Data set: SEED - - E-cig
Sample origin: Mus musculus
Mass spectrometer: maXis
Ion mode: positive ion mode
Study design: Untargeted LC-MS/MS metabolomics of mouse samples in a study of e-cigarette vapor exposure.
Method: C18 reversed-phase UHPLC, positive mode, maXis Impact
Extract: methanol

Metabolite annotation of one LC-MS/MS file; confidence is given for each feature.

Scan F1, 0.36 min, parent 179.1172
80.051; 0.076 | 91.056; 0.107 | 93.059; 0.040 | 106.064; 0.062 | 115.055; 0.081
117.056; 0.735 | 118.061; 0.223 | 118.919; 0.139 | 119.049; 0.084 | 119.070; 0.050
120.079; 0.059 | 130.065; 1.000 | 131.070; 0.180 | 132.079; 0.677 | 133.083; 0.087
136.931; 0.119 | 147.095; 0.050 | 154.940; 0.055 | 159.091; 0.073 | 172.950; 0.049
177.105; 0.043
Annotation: Ion formula C10H15N2O+; adduct and structure open. Class: Pyridines and derivatives. (p = 1.00).
Peak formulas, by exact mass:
  132.079 C9H10N+ (loss of CH5NO)
  130.065 C9H8N+ (loss of CH7NO)
  119.049 C8H7O+ (loss of C2H8N2)
  115.055 C9H7+ (loss of CH8N2O)
  106.064 C7H8N+ (loss of C3H7NO)
  80.051 C5H6N+ (loss of C5H9NO)

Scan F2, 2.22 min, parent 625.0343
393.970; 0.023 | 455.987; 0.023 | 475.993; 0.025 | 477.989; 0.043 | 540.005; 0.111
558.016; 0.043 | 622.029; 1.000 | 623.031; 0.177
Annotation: Unassigned.

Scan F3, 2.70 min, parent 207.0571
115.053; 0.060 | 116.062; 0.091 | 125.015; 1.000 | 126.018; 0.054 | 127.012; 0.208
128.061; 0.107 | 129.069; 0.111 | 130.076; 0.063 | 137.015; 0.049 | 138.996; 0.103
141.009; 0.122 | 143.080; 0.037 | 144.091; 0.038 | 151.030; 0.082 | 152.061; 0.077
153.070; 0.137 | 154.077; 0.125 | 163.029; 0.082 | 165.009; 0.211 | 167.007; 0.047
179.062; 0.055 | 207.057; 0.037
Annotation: Ion formula C12H12ClO+; adduct and structure open. This ion alone may not settle the call. (p = 0.98).
Peak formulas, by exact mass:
  207.057 C12H12ClO+ (precursor)
  179.062 C11H12Cl+ (loss of CO)
  165.009 C9H6ClO+ (loss of C3H6)
  163.029 C10H8Cl+ (loss of C2H4O)
  153.070 C12H9+ (loss of H3ClO)
  151.030 C9H8Cl+ (loss of C3H4O)
  141.009 C7H6ClO+ (loss of C5H6)
  137.015 C8H6Cl+ (loss of C4H6O)
  129.069 C10H9+ (loss of C2H3ClO)
  125.015 C7H6Cl+ (loss of C5H6O)
  115.053 C9H7+ (loss of C3H5ClO)

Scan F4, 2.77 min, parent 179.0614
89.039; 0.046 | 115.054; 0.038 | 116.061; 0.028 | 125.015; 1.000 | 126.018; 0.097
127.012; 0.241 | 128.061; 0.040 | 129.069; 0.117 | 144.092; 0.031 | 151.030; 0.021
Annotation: Ion formula C11H12Cl+; adduct and structure open. Class: Benzene and substituted derivatives. May be an in-source fragment. (p = 0.99).
Peak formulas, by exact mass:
  129.069 C10H9+ (loss of CH3Cl)
  125.015 C7H6Cl+ (loss of C4H6)
  89.039 C7H5+ (loss of C4H7Cl)

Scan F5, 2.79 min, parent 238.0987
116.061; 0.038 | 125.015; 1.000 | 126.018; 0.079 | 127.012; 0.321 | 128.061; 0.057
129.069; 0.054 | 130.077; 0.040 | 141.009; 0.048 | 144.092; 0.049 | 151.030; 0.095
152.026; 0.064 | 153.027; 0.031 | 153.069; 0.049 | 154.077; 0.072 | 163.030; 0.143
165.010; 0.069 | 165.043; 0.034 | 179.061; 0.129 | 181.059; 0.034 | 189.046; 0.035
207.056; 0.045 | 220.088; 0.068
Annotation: Ion formula C13H17ClNO+; adduct and structure open. Class: Benzene and substituted derivatives. (p = 1.00).
Peak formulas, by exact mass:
  220.088 C13H15ClN+ (loss of H2O)
  207.056 C12H12ClO+ (loss of CH5N)
  179.061 C11H12Cl+ (loss of C2H5NO)
  165.010 C9H6ClO+ (loss of C4H11N)
  163.030 C10H8Cl+ (loss of C3H9NO)
  152.026 C8H7ClN+ (loss of C5H10O)
  151.030 C9H8Cl+ (loss of C4H9NO)
  141.009 C7H6ClO+ (loss of C6H11N)
  129.069 C10H9+ (loss of C3H8ClNO)
  125.015 C7H6Cl+ (loss of C6H11NO)

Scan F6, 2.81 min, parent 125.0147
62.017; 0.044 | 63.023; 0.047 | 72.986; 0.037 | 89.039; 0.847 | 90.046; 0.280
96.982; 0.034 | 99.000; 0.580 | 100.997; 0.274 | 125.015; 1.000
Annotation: Ion formula C7H6Cl+; adduct and structure open. (p = 0.99).
Peak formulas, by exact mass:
  125.015 C7H6Cl+ (precursor)
  99.000 C5H4Cl+ (loss of C2H2)
  89.039 C7H5+ (loss of HCl)
  63.023 C5H3+ (loss of C2H3Cl)

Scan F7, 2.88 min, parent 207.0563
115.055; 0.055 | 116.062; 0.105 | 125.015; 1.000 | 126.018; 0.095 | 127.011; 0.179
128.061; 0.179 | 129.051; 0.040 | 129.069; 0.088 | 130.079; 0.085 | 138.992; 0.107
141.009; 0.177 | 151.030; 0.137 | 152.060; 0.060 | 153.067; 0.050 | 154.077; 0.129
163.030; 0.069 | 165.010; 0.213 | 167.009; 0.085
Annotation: Ion formula C12H12ClO+; adduct and structure open. This ion alone may not settle the call. (p = 0.93).
Peak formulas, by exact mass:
  165.010 C9H6ClO+ (loss of C3H6)
  163.030 C10H8Cl+ (loss of C2H4O)
  151.030 C9H8Cl+ (loss of C3H4O)
  141.009 C7H6ClO+ (loss of C5H6)
  129.069 C10H9+ (loss of C2H3ClO)
  125.015 C7H6Cl+ (loss of C5H6O)
  115.055 C9H7+ (loss of C3H5ClO)

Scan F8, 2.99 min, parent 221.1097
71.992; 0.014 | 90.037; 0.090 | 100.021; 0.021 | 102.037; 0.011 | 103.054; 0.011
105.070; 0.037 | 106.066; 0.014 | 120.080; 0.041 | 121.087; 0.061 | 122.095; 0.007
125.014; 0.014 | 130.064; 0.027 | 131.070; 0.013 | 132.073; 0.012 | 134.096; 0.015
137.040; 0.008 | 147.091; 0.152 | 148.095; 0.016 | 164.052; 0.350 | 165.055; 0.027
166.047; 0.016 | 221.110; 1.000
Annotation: Best structure, with high confidence: Xylazine, Cc1cccc(C)c1NC1=NCCCS1 (C12H16N2S, [M+H]+). Class: Benzene and substituted derivatives. (p = 1.00).
Structure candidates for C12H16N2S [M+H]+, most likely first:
  1.00 Xylazine, Cc1cccc(C)c1NC1=NCCCS1
  0.00 other
Peak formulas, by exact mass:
  221.110 C12H17N2S+ (precursor)
  164.052 C9H10NS+ (loss of C3H7N)
  147.091 C9H11N2+ (loss of C3H6S)
  134.096 C9H12N+ (loss of C3H5NS)
  130.064 C9H8N+ (loss of C3H9NS)
  120.080 C8H10N+ (piece *Nc1c(C)cccc1C)
  105.070 C8H9+ (piece *c1c(C)cccc1C)
  100.021 C4H6NS+ (piece *C1=NCCCS1)
  90.037 C3H8NS+ (loss of C9H9N)

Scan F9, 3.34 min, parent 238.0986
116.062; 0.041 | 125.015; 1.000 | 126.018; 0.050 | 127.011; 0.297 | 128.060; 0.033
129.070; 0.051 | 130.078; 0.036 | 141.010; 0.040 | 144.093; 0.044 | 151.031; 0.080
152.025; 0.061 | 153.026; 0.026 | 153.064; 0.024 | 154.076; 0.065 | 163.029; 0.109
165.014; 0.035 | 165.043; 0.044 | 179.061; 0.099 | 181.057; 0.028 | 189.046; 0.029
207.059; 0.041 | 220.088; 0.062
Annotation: Ion formula C13H17ClNO+; adduct and structure open. Class: Benzene and substituted derivatives. (p = 1.00).
Peak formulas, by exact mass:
  220.088 C13H15ClN+ (loss of H2O)
  179.061 C11H12Cl+ (loss of C2H5NO)
  163.029 C10H8Cl+ (loss of C3H9NO)
  152.025 C8H7ClN+ (loss of C5H10O)
  151.031 C9H8Cl+ (loss of C4H9NO)
  141.010 C7H6ClO+ (loss of C6H11N)
  129.070 C10H9+ (loss of C3H8ClNO)
  125.015 C7H6Cl+ (loss of C6H11NO)

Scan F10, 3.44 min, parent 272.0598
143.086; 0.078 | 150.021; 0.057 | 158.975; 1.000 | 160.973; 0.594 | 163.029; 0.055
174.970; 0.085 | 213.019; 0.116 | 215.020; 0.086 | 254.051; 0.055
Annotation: Ion formula C13H16Cl2NO+; adduct and structure open. (p = 0.99).
Peak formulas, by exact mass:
  174.970 C7H5Cl2O+ (loss of C6H11N)
  163.029 C10H8Cl+ (loss of C3H8ClNO)
  158.975 C7H5Cl2+ (loss of C6H11NO)
  143.086 C11H11+ (loss of C2H5Cl2NO)

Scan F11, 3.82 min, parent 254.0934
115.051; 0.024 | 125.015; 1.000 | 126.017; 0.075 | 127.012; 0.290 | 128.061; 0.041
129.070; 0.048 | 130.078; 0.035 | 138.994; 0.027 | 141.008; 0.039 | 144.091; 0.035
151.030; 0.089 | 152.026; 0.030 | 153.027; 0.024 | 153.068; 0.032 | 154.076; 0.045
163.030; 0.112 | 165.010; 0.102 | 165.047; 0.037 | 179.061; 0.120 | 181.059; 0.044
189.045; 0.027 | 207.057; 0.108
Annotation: Ion formula C13H17ClNO2+; adduct and structure open. Class: Benzene and substituted derivatives. (p = 0.98).
Peak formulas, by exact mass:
  207.057 C12H12ClO+ (loss of CH5NO)
  179.061 C11H12Cl+ (loss of C2H5NO2)
  165.010 C9H6ClO+ (loss of C4H11NO)
  163.030 C10H8Cl+ (loss of C3H9NO2)
  151.030 C9H8Cl+ (loss of C4H9NO2)
  129.070 C10H9+ (loss of C3H8ClNO2)
  125.015 C7H6Cl+ (loss of C6H11NO2)

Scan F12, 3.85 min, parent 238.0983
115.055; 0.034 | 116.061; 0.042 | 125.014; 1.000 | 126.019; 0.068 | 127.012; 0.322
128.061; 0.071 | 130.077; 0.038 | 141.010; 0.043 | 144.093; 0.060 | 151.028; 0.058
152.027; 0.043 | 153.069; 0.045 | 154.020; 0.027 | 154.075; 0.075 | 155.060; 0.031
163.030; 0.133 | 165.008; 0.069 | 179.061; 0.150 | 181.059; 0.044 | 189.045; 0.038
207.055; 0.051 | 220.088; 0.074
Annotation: Ion formula C13H17ClNO+; adduct and structure open. Class: Benzene and substituted derivatives. (p = 1.00).
Peak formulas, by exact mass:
  220.088 C13H15ClN+ (loss of H2O)
  207.055 C12H12ClO+ (loss of CH5N)
  179.061 C11H12Cl+ (loss of C2H5NO)
  165.008 C9H6ClO+ (loss of C4H11N)
  163.030 C10H8Cl+ (loss of C3H9NO)
  152.027 C8H7ClN+ (loss of C5H10O)
  141.010 C7H6ClO+ (loss of C6H11N)
  125.014 C7H6Cl+ (loss of C6H11NO)
